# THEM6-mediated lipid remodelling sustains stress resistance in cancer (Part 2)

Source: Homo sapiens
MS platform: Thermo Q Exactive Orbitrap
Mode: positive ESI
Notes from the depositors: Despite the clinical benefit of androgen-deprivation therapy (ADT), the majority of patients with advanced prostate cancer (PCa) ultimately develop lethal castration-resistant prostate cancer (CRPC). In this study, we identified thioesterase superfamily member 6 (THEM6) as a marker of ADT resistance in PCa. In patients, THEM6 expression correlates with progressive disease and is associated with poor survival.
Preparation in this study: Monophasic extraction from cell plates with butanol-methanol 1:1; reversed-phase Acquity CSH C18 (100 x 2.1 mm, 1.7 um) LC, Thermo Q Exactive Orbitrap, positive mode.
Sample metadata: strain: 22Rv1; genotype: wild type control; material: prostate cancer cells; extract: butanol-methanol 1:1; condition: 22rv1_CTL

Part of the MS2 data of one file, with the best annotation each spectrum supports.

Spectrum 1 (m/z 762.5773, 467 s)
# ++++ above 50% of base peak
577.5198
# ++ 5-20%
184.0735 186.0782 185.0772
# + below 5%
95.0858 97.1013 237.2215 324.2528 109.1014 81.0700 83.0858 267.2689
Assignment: No confident match or formula.

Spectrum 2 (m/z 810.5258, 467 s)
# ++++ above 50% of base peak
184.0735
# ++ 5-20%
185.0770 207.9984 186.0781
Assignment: The ion is C42H78NNaO10P+. This ion alone may not settle the call. (p = 0.97).
Peak assignments: 207.9984 C3H8NNaO6P+

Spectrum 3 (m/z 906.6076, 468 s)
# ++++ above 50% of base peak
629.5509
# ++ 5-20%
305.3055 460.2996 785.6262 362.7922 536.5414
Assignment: Lipid: PI 38:3 (C47H85O13P, [M+NH4]+).
Peak assignments: 536.5414 C35H70NO2+; 629.5509 C41H73O4+

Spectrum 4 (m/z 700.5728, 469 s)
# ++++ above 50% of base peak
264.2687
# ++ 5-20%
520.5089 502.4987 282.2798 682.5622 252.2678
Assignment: [M+H]+ of HexCer 18:1;O2/16:0, C40H77NO8 (rule-based lipid annotation). Double-bond positions are not determined.
Peak assignments: 252.2678 C17H34N+; 264.2687 C18H34N+; 282.2798 C18H36NO+; 502.4987 C34H64NO+; 520.5089 C34H66NO2+; 682.5622 C40H76NO7+ (loss of H2O)

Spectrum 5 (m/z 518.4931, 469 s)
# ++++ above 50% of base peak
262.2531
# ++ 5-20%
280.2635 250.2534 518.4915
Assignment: The ion is C34H64NO2+. Likely class: Sphingolipids. (p = 1.00).
Peak assignments: 250.2534 C17H32N+; 262.2531 C18H32N+; 280.2635 C18H34NO+; 518.4915 precursor

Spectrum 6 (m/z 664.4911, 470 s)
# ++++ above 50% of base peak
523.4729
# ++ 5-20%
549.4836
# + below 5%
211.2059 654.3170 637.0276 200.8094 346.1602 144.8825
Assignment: PE 30:0, C35H70NO8P, [M+H]+; phosphatidylethanolamine by its class-specific fragments.
Peak assignments: 211.2059 C14H27O+; 523.4729 C33H63O4+

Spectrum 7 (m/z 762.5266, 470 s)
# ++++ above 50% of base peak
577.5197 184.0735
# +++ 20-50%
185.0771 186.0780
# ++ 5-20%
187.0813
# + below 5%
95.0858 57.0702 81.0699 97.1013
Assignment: Lipid: PS 34:1 (C40H76NO10P, [M+H]+).
Peak assignments: 95.0858 C7H11+; 577.5197 C37H69O4+

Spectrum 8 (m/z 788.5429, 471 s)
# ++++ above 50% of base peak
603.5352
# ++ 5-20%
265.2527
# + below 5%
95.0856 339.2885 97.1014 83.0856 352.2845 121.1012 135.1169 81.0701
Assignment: [M+H]+ of PS 36:2, C42H78NO10P (rule-based lipid annotation). Only the total of carbons and double bonds is known.
Peak assignments: 83.0856 C6H11+; 95.0856 C7H11+; 97.1014 C7H13+; 265.2527 C18H33O+; 339.2885 C21H39O3+; 603.5352 C39H71O4+

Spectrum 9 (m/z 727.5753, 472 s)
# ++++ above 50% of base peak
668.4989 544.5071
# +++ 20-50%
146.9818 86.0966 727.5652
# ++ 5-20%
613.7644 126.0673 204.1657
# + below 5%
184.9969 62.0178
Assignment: C39H81N2NaO6P+; most likely C39H81N2O6P as [M+Na]+. No structure assigned. (p = 0.92).
Peak assignments: 86.0966 C5H12N+; 146.9818 C2H5NaO4P+; 668.4989 C36H72NNaO6P+ (loss of C3H9N); 727.5652 precursor

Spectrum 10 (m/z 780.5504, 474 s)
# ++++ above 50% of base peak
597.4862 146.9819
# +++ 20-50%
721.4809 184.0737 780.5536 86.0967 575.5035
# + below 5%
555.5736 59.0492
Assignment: C42H80NNaO8P+; most likely C42H80NO8P as [M+Na]+. No structure assigned. (p = 0.98).
Peak assignments: 86.0967 C5H12N+; 146.9819 C2H5NaO4P+; 721.4809 C39H71NaO8P+ (loss of C3H9N); 780.5536 precursor

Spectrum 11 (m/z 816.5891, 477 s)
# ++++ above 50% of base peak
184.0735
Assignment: Lipid: PC O-40:8 (C48H82NO7P, [M+H]+).
Peak assignments: 184.0735 C5H15NO4P+

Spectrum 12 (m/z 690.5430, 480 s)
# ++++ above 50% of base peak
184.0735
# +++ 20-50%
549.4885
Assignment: [M+H]+ of PC O-30:1, C38H76NO7P (rule-based lipid annotation).
Peak assignments: 184.0735 C5H15NO4P+; 549.4885 C35H65O4+
